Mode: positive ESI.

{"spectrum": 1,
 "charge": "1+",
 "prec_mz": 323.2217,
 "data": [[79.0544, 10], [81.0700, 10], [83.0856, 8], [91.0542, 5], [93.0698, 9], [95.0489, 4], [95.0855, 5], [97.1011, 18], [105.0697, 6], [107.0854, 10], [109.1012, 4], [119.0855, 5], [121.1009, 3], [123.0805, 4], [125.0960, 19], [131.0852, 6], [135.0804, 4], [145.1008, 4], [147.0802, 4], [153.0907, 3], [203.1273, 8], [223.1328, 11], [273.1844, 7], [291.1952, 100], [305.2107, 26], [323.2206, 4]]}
Fragments: 305.2107 C19H29O3+, 291.1952 C18H27O3+, 125.0960 C8H13O+, 97.1011 C7H13+. Ion formula C19H31O4+; adduct and structure open. Confidence 1.00. Eluted at 6.2 min.

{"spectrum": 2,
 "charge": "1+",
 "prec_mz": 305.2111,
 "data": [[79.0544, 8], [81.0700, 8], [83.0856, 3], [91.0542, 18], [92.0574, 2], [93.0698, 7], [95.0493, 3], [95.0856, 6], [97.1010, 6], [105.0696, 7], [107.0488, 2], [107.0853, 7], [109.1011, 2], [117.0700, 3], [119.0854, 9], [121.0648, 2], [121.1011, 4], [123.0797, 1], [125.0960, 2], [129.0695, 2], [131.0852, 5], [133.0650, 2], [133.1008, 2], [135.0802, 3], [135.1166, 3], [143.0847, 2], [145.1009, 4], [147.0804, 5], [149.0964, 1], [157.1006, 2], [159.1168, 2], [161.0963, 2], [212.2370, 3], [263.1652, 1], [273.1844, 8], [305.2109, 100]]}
Peaks explained: 119.0854 C9H11+, 91.0542 C7H7+, 81.0700 C6H9+, 79.0544 C6H7+. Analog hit: FA 18:3;O2 | [M+H-H2O]+ | delta +12.0000 | +C. Ion formula C19H29O3+. The formula is firmer than the structure. Possibly an in-source product of scan 1. Eluted at 6.2 min.

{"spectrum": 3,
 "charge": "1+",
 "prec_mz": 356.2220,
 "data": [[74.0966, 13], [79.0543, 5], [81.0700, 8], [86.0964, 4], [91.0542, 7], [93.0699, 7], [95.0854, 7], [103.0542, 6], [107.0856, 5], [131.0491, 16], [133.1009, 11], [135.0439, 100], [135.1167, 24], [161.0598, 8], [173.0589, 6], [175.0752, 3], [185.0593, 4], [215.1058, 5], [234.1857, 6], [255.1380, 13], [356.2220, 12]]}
Ion formula C22H30NO3+; adduct and structure open. Class: Benzodioxoles. Confidence 1.00. Eluted at 6.2 min.

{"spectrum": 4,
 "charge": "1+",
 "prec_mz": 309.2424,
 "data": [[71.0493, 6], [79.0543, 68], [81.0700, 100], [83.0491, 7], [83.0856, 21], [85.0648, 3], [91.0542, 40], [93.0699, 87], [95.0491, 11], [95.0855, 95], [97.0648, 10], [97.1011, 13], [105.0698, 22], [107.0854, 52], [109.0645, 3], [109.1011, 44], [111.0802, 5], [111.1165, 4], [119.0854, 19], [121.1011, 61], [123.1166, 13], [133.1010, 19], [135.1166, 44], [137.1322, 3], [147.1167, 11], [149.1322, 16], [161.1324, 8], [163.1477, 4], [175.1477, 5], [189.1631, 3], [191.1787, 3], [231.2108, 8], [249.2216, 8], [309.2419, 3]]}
Assigned ions: 95.0855 C7H11+, 93.0699 C7H9+, 81.0700 C6H9+, 79.0543 C6H7+. Ion formula C19H33O3+; adduct and structure open. Confidence 1.00. Eluted at 6.2 min.

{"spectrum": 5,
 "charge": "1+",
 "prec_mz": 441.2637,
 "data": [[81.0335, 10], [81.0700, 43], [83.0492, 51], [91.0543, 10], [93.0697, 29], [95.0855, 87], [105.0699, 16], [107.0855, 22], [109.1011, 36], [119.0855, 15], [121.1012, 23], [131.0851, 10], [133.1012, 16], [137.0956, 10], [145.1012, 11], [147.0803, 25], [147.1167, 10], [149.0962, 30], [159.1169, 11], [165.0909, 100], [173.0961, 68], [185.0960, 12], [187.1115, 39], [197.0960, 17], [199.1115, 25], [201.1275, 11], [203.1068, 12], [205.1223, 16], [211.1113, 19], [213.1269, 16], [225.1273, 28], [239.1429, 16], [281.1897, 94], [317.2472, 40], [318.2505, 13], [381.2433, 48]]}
Assigned ions: 281.1897 C20H25O+, 165.0909 C10H13O2+. Ion formula C27H37O5+; adduct and structure open. Confidence 0.98. Eluted at 6.2 min.

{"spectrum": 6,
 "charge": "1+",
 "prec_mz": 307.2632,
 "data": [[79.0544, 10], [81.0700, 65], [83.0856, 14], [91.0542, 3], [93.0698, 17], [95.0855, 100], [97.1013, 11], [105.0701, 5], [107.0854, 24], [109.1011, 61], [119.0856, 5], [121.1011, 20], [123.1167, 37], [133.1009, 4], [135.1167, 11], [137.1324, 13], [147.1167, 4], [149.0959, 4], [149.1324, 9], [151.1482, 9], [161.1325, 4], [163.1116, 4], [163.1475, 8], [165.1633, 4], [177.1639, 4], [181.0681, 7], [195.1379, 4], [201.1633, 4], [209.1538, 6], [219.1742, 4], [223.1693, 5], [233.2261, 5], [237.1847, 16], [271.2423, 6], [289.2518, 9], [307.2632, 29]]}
Assigned ions: 109.1011 C8H13+, 107.0854 C8H11+, 95.0855 C7H11+, 81.0700 C6H9+. Ion C20H35O2+, likely [M+H]+ of C20H34O2; structure open. Confidence 0.82. Eluted at 6.2 min.

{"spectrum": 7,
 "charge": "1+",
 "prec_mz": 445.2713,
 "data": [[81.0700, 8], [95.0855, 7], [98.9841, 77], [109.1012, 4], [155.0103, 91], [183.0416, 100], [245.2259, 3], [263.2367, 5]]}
Ion formula C23H42O6P+; adduct and structure open. Another ion of the same compound would help confirm this. Confidence 0.92. Eluted at 6.3 min.

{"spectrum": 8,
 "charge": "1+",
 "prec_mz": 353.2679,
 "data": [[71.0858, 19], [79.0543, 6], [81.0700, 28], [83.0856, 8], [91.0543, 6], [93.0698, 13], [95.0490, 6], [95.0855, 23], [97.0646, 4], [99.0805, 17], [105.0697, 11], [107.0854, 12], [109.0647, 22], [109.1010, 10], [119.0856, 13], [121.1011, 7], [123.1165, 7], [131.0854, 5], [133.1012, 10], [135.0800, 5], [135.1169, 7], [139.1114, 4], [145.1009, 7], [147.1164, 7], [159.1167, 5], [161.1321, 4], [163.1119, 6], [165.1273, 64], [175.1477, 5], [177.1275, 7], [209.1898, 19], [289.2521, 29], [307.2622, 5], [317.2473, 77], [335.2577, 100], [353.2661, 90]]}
Assigned ions: 335.2577 C21H35O3+, 317.2473 C21H33O2+, 289.2521 C20H33O+, 165.1273 C11H17O+. Level 3: related to FA 18:2;O, with +C3H4O (+56.0262 Da). Likely C21H36O4, observed as [M+H]+. The link is tentative. Eluted at 6.3 min.

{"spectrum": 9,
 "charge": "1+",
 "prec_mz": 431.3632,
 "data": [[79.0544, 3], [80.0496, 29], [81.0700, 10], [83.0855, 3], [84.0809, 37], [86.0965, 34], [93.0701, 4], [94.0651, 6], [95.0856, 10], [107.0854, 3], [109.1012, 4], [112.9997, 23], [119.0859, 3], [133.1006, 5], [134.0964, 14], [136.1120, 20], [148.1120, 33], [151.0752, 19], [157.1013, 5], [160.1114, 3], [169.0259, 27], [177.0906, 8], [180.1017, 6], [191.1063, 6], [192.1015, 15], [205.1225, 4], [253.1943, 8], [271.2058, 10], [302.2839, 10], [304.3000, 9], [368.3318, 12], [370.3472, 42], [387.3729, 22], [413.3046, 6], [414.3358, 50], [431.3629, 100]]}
Assigned ions: 414.3358 C27H44NO2+, 370.3472 C26H44N+, 86.0965 C5H12N+, 84.0809 C5H10N+. Ion formula probably C27H47N2O2+. Confidence 0.86. Eluted at 6.3 min.

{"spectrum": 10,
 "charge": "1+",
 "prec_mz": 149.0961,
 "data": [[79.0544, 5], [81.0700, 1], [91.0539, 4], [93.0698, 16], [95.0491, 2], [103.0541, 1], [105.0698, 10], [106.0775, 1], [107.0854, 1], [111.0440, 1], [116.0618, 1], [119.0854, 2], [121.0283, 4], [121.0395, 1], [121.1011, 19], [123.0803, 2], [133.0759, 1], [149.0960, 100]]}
Fragments: 105.0698 C8H9+, 93.0698 C7H9+. Ion formula C10H13O+; adduct and structure open. Confidence 1.00. Eluted at 6.3 min.

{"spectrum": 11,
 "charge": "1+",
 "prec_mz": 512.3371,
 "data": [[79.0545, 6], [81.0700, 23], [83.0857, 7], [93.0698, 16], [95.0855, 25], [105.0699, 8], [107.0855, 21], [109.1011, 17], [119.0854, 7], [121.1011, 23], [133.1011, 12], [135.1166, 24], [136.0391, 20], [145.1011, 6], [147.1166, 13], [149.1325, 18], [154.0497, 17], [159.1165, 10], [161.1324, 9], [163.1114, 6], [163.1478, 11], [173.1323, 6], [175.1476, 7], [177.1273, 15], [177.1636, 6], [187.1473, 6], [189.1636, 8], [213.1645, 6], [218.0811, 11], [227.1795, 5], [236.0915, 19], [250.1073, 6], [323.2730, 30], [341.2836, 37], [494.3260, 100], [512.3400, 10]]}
Fragments: 494.3260 C31H44NO4+, 341.2836 C24H37O+. Ion formula C31H46NO5+; adduct and structure open. Confidence 1.00. Eluted at 6.4 min.

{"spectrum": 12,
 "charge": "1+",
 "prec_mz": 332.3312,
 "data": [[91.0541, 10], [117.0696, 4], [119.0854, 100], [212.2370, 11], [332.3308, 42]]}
Peaks explained: 212.2370 C14H30N+, 119.0854 C9H11+, 91.0541 C7H7+. Ion formula C23H42N+; adduct and structure open. Confidence 1.00. Eluted at 6.4 min.

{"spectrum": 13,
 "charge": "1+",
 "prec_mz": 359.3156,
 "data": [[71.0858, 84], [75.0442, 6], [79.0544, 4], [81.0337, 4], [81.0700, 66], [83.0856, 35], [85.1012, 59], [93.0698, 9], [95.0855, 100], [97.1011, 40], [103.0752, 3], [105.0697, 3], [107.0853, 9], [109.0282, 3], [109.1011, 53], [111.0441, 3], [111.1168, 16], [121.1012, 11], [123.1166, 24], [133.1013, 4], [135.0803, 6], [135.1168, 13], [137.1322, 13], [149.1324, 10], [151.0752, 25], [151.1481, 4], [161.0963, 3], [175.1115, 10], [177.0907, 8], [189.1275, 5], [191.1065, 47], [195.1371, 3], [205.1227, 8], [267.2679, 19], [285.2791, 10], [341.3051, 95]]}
Fragments: 341.3051 C21H41O3+, 95.0855 C7H11+, 81.0700 C6H9+, 71.0858 C5H11+. Tentative: MG 18:0 (C21H42O4, [M+H]+). Eluted at 6.4 min.

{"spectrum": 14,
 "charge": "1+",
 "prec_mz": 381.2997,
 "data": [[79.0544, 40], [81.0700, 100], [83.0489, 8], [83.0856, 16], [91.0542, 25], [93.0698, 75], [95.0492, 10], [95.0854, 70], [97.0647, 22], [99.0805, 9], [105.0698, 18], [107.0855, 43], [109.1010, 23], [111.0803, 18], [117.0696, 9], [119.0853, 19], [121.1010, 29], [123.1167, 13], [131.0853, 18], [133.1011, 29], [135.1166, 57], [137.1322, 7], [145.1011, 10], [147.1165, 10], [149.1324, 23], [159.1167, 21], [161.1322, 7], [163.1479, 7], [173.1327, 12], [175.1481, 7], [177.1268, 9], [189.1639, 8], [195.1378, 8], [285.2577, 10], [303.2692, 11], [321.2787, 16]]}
Assigned ions: 107.0855 C8H11+, 95.0854 C7H11+, 93.0698 C7H9+, 91.0542 C7H7+, 81.0700 C6H9+, 79.0544 C6H7+. Ion C23H41O4+, likely [M+H]+ of C23H40O4; structure open. Confidence 0.74. Eluted at 6.4 min.

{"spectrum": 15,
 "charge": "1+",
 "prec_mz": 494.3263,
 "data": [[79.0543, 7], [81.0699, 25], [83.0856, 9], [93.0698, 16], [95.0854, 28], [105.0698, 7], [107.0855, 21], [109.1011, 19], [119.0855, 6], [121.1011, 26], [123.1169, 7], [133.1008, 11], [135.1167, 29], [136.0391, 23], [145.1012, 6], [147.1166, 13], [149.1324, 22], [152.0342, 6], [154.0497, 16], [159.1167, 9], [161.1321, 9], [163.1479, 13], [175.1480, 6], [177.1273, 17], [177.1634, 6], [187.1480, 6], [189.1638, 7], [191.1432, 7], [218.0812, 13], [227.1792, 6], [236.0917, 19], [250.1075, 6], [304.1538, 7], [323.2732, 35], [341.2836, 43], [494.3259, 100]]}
Main product ions: 341.2836 C24H37O+, 323.2732 C24H35+. Ion formula probably C31H44NO4+. Confidence 0.81. Eluted at 6.4 min.

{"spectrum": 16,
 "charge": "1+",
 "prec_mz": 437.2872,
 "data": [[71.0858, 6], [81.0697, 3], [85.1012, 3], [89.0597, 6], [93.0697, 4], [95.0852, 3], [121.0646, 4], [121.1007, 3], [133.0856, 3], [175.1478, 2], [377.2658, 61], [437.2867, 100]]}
Peaks explained: 377.2658 C21H38NaO4+, 121.0646 C8H9O+, 71.0858 C5H11+. Ion C23H42NaO6+, likely [M+Na]+ of C23H42O6; structure open. Confidence 0.96. Eluted at 6.4 min.

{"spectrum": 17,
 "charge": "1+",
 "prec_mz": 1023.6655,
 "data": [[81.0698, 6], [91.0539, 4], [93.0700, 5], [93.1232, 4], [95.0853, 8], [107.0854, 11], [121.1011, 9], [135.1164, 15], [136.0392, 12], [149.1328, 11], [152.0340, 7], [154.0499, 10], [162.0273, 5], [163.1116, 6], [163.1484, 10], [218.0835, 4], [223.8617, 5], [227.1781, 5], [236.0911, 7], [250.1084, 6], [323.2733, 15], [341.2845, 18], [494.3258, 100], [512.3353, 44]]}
Fragment formulas: 512.3353 C31H46NO5+, 494.3258 C31H44NO4+. Ion formula C62H91N2O10+; adduct and structure open. Class: Steroids and steroid derivatives. Confidence 0.93. Eluted at 6.4 min.

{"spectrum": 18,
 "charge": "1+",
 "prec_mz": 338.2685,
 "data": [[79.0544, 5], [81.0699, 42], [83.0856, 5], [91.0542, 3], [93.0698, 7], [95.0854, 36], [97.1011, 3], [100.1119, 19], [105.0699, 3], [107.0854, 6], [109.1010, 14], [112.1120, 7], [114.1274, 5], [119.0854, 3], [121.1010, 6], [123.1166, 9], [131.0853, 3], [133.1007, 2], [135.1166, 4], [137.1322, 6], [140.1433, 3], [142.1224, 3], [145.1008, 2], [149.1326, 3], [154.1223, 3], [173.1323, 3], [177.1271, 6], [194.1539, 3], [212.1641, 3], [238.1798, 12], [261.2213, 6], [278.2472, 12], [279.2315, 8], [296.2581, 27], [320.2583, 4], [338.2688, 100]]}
Fragments: 296.2581 C18H34NO2+, 278.2472 C18H32NO+, 109.1010 C8H13+, 100.1119 C6H14N+, 95.0854 C7H11+, 81.0699 C6H9+. Ion formula C20H36NO3+; adduct and structure open. Confidence 1.00. Eluted at 6.5 min.

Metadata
Listed for the study as a whole: Homo sapiens, Solanum lycopersicum
MS platform: Q Exactive
Sample: material: mixture of extracts; extract: 70/30 methanol/water, SPE; method: C18-RTshift chromatography, positive mode, Q Exactive; group: mixture percent fecal 1_fecal 2_tomato_serum: 25_0_75_0
Title: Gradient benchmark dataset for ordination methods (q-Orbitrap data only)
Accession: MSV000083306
